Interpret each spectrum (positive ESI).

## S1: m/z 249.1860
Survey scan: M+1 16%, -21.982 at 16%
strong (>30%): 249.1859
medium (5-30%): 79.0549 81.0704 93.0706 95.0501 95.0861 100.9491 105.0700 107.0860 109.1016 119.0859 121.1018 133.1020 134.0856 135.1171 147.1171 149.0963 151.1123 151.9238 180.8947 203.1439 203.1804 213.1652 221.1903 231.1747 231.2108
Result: Ion formula C16H25O2+; adduct and structure open. (p = 0.99). RT 315 s. Collision energy 25.
Fragment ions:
79.0549 C6H7+
81.0704 C6H9+
93.0706 C7H9+
95.0501 C6H7O+
95.0861 C7H11+
105.0700 C8H9+
107.0860 C8H11+
109.1016 C8H13+
119.0859 C9H11+
121.1018 C9H13+
133.1020 C10H13+
135.1171 C10H15+
147.1171 C11H15+
151.1123 C10H15O+ (loss of C6H10O)
203.1439 C14H19O+ (loss of C2H6O)
203.1804 C15H23+ (loss of CH2O2)
213.1652 C16H21+ (loss of 2 H2O)
249.1859 precursor

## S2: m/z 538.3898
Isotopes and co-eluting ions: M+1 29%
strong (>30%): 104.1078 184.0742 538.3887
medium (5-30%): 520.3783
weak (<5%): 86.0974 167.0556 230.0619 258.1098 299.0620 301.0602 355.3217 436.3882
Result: Fragments are those of a lysophosphatidylcholine. Mass fits LPC 19:0, C27H56NO7P, as [M+H]+. RT 212 s. Collision energy 25.
Fragment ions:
86.0974 C5H12N+
104.1078 C5H14NO+
184.0742 C5H15NO4P+
538.3887 precursor

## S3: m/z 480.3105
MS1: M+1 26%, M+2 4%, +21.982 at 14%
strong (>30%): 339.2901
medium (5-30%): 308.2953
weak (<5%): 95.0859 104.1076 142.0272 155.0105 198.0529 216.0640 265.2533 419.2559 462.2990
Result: Fragments are those of a lysophosphatidylethanolamine. Mass fits LPE 18:1, C23H46NO7P, as [M+H]+. RT 138 s. Collision energy 25.

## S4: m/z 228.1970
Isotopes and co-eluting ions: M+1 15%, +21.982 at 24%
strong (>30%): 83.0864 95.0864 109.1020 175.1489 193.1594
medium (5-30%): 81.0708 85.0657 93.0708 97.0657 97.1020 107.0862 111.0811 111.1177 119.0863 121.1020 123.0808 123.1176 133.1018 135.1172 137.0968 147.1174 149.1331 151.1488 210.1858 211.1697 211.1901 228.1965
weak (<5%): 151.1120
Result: Ion formula C13H26NO2+; adduct and structure open. Likely class: Fatty Acyls. (p = 1.00). RT 203 s. Collision energy 25.
Fragment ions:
81.0708 C6H9+
83.0864 C6H11+
85.0657 C5H9O+
93.0708 C7H9+
95.0864 C7H11+
97.0657 C6H9O+
97.1020 C7H13+
107.0862 C8H11+
109.1020 C8H13+
111.0811 C7H11O+
111.1177 C8H15+
119.0863 C9H11+
121.1020 C9H13+
123.0808 C8H11O+
123.1176 C9H15+
133.1018 C10H13+ (loss of C3H13NO2)
135.1172 C10H15+ (loss of C3H11NO2)
147.1174 C11H15+ (loss of C2H11NO2)
149.1331 C11H17+ (loss of C2H9NO2)
151.1120 C10H15O+ (loss of C3H11NO)
151.1488 C11H19+ (loss of C2H7NO2)
175.1489 C13H19+ (loss of 2 H2O + NH3)
193.1594 C13H21O+ (loss of H2O + NH3)
228.1965 precursor

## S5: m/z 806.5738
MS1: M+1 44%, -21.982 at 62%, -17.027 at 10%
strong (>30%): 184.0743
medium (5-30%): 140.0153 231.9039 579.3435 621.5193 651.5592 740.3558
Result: Lipid: PC 38:6 (C46H80NO8P, [M+H]+). Only the total of carbons and double bonds is known. RT 285 s. Collision energy 25.
Fragment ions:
184.0743 C5H15NO4P+

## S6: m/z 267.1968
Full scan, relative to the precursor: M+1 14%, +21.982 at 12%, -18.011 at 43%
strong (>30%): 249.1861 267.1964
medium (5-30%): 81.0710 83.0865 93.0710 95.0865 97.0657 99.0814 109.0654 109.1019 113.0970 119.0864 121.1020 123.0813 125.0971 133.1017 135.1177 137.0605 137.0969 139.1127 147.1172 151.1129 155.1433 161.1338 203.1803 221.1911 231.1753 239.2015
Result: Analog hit: FA 18:2;O | [M+H]+ | delta -30.0470 | -C2H6. (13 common, 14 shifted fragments) So [M+H]+ of C16H26O3. The scaffold is a hypothesis. RT 309 s. Collision energy 25.
Fragment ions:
81.0710 C6H9+
83.0865 C6H11+
93.0710 C7H9+
95.0865 C7H11+
97.0657 C6H9O+
99.0814 C6H11O+
109.0654 C7H9O+
109.1019 C8H13+
119.0864 C9H11+
121.1020 C9H13+
123.0813 C8H11O+
133.1017 C10H13+
135.1177 C10H15+
137.0969 C9H13O+
139.1127 C9H15O+
147.1172 C11H15+
151.1129 C10H15O+
161.1338 C12H17+
203.1803 C15H23+ (loss of CH2O2 + H2O)
221.1911 C15H25O+ (loss of CH2O2)
231.1753 C16H23O+ (loss of 2 H2O)
249.1861 C16H25O2+ (loss of H2O)
267.1964 precursor

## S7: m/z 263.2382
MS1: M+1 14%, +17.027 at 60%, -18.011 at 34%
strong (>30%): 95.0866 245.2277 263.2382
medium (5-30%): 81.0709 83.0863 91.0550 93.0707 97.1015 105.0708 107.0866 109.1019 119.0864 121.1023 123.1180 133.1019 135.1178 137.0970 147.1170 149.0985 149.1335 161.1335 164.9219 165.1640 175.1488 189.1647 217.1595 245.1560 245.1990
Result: Ion formula C18H31O+; adduct and structure open. (p = 1.00). RT 276 s. Collision energy 25.
Fragment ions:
81.0709 C6H9+
83.0863 C6H11+
91.0550 C7H7+
93.0707 C7H9+
95.0866 C7H11+
97.1015 C7H13+
105.0708 C8H9+
107.0866 C8H11+
109.1019 C8H13+
119.0864 C9H11+
121.1023 C9H13+
123.1180 C9H15+
133.1019 C10H13+
135.1178 C10H15+
137.0970 C9H13O+
149.1335 C11H17+
161.1335 C12H17+
175.1488 C13H19+ (loss of C5H12O)
189.1647 C14H21+ (loss of C4H10O)
245.2277 C18H29+ (loss of H2O)
263.2382 precursor

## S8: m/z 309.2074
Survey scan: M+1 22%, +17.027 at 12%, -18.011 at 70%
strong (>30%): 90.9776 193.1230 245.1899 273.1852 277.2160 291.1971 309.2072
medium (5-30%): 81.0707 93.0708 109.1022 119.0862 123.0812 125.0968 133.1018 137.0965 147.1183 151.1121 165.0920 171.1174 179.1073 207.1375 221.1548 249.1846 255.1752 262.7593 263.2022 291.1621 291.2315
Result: Ion formula C18H29O4+; adduct and structure open. (p = 0.98). RT 286 s. Collision energy 25.
Fragment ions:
81.0707 C6H9+
93.0708 C7H9+
109.1022 C8H13+
119.0862 C9H11+
123.0812 C8H11O+
125.0968 C8H13O+
133.1018 C10H13+
137.0965 C9H13O+
147.1183 C11H15+
151.1121 C10H15O+
165.0920 C10H13O2+
179.1073 C11H15O2+
193.1230 C12H17O2+
221.1548 C14H21O2+ (loss of C4H8O2)
263.2022 C17H27O2+ (loss of CH2O2)
291.1971 C18H27O3+ (loss of H2O)
309.2072 precursor

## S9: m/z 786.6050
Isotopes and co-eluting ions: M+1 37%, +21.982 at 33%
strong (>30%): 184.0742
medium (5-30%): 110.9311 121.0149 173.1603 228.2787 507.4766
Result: PC 36:2, C44H84NO8P, [M+H]+; phosphatidylcholine by its class-specific fragments. RT 285 s. Collision energy 25.
Fragment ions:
121.0149 C3H5O5+
184.0742 C5H15NO4P+

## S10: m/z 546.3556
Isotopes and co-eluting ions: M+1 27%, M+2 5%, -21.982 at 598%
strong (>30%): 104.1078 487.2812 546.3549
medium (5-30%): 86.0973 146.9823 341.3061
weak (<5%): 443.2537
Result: C26H54NO7P, seen as [M+Na]+: LPC 18:0. Branching and the place of the chain on the backbone are not determined. RT 172 s. Collision energy 25.
Fragment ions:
104.1078 C5H14NO+
146.9823 C2H5NaO4P+
546.3549 precursor

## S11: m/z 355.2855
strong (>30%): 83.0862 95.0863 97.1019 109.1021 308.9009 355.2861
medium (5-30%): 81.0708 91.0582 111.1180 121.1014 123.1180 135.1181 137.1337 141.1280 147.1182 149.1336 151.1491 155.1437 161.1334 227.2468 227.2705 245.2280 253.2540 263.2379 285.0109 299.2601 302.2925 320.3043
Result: Ion formula C21H39O4+; adduct and structure open. May be an in-source fragment. (p = 0.99). RT 179 s. Collision energy 25.
Fragment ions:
81.0708 C6H9+
83.0862 C6H11+
95.0863 C7H11+
97.1019 C7H13+
109.1021 C8H13+
111.1180 C8H15+
121.1014 C9H13+
123.1180 C9H15+
135.1181 C10H15+
137.1337 C10H17+
141.1280 C9H17O+
147.1182 C11H15+
149.1336 C11H17+
151.1491 C11H19+
155.1437 C10H19O+
161.1334 C12H17+
245.2280 C18H29+
253.2540 C17H33O+
299.2601 C18H35O3+ (loss of C3H4O)
355.2861 precursor

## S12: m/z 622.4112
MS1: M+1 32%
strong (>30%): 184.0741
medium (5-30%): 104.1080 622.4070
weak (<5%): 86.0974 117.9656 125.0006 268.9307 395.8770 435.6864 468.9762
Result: C31H61NO9P+; most likely C31H61NO9P as [M]+. No structure assigned. (p = 0.94). RT 177 s. Collision energy 25.
Fragment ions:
86.0974 C5H12N+
104.1080 C5H14NO+
184.0741 C5H15NO4P+
622.4070 precursor

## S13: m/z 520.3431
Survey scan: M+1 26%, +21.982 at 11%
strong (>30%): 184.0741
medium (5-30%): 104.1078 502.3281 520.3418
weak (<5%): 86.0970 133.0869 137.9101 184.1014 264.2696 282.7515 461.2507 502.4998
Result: Fragments are those of a lysophosphatidylcholine. Mass fits LPC 18:2, C26H50NO7P, as [M+H]+. The chain is known only by its carbons and double bonds. RT 152 s. Collision energy 25.
Fragment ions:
104.1078 C5H14NO+
184.0741 C5H15NO4P+
520.3418 precursor

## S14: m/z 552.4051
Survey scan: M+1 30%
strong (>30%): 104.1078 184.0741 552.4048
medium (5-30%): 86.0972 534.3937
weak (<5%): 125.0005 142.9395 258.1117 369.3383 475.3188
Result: Level 3: LPC 20:0 | C28H58NO7P | [M+H]+. RT 256 s. Collision energy 25.
Fragment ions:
86.0972 C5H12N+
104.1078 C5H14NO+
184.0741 C5H15NO4P+
552.4048 precursor

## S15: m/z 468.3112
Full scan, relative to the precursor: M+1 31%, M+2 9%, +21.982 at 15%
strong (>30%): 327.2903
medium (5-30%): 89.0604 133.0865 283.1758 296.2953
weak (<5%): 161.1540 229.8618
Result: lysophosphatidylethanolamine; LPE 17:0; C22H46NO7P; [M+H]+. RT 153 s. Collision energy 25.
Fragment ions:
89.0604 C4H9O2+
133.0865 C6H13O3+

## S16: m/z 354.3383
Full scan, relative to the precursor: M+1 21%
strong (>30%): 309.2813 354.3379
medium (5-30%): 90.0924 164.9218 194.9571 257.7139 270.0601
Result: C22H44NO2+; most likely C22H43NO2 as [M+H]+. No structure assigned. Likely class: Fatty Acyls. (p = 0.94). RT 264 s. Collision energy 25.
Fragment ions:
90.0924 C4H12NO+
309.2813 C20H37O2+ (loss of C2H7N)
354.3379 precursor
Possible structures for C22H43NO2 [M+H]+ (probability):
2-(dimethylamino)ethyl (Z)-octadec-9-enoate, CCCCCCCCC=CCCCCCCCC(=O)OCCN(C)C, p=0.11
1-(dimethylamino)ethyl (Z)-octadec-9-enoate, CCCCCCCCC=CCCCCCCCC(=O)OC(C)N(C)C, p=0.11
none of these, p=0.78

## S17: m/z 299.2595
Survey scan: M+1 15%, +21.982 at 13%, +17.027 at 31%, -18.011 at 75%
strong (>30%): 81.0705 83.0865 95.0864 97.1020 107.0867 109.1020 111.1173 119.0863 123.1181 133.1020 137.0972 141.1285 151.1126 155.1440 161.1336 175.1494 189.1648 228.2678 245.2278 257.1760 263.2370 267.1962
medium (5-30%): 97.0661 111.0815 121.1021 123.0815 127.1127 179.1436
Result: Ion formula C18H35O3+; adduct and structure open. (p = 1.00). RT 163 s. Collision energy 25.
Fragment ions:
81.0705 C6H9+
83.0865 C6H11+
95.0864 C7H11+
97.0661 C6H9O+
97.1020 C7H13+
107.0867 C8H11+
109.1020 C8H13+
111.0815 C7H11O+
111.1173 C8H15+
119.0863 C9H11+
121.1021 C9H13+
123.0815 C8H11O+
123.1181 C9H15+
127.1127 C8H15O+
133.1020 C10H13+
137.0972 C9H13O+
141.1285 C9H17O+
151.1126 C10H15O+
155.1440 C10H19O+
161.1336 C12H17+
245.2278 C18H29+ (loss of 3 H2O)

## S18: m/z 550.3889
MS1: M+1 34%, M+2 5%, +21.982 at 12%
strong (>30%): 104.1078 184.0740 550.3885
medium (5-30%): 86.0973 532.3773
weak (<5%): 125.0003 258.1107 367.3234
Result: lysophosphatidylcholine; LPC 20:1; C28H56NO7P; [M+H]+. The chain is known only by its carbons and double bonds. RT 182 s. Collision energy 25.
Fragment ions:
86.0973 C5H12N+
104.1078 C5H14NO+
184.0740 C5H15NO4P+
550.3885 precursor

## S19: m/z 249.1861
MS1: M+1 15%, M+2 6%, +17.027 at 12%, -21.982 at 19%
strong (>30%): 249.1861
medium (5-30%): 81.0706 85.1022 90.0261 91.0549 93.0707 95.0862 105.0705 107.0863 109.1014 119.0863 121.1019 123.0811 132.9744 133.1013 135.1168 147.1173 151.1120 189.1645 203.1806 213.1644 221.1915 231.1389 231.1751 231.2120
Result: Ion formula C16H25O2+; adduct and structure open. (p = 0.99). RT 243 s. Collision energy 25.
Fragment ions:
81.0706 C6H9+
85.1022 C6H13+
91.0549 C7H7+
93.0707 C7H9+
95.0862 C7H11+
105.0705 C8H9+
107.0863 C8H11+
109.1014 C8H13+
119.0863 C9H11+
121.1019 C9H13+
123.0811 C8H11O+
133.1013 C10H13+
147.1173 C11H15+
151.1120 C10H15O+ (loss of C6H10O)
189.1645 C14H21+ (loss of C2H4O2)
203.1806 C15H23+ (loss of CH2O2)
221.1915 C15H25O+ (loss of CO)
249.1861 precursor

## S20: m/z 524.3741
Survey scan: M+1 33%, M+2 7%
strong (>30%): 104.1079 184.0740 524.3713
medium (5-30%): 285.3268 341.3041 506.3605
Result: [M+H]+ of LPC 18:0, C26H54NO7P (rule-based lipid annotation). RT 284 s. Collision energy 25.
Fragment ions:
104.1079 C5H14NO+
184.0740 C5H15NO4P+
524.3713 precursor

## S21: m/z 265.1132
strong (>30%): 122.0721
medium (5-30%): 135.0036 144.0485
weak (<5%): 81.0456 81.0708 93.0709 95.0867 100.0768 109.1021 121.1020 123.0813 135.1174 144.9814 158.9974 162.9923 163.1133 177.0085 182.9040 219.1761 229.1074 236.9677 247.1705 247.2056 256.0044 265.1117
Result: Ion formula C12H17N4OS+; adduct and structure open. (p = 1.00). RT 144 s. Collision energy 25.
Fragment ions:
122.0721 C6H8N3+
144.0485 C6H10NOS+
265.1117 precursor

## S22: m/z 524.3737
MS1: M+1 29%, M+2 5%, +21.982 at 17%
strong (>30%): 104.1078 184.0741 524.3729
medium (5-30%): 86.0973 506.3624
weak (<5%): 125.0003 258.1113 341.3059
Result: LPC 18:0, C26H54NO7P, [M+H]+; lysophosphatidylcholine by its class-specific fragments. Branching and the place of the chain on the backbone are not determined. RT 172 s. Collision energy 25.
Fragment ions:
86.0973 C5H12N+
104.1078 C5H14NO+
184.0741 C5H15NO4P+
524.3729 precursor

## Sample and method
Organism or sample type: Mus musculus
MS platform: Thermo Q Exactive Plus Orbitrap
Study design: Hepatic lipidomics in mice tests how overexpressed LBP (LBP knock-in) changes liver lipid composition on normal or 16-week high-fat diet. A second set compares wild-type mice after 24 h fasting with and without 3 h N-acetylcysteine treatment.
Material: liver
Time: 16 weeks
Genotype: wild type
Method: positive mode, reversed phase C18
Treatment: normal diet
Title: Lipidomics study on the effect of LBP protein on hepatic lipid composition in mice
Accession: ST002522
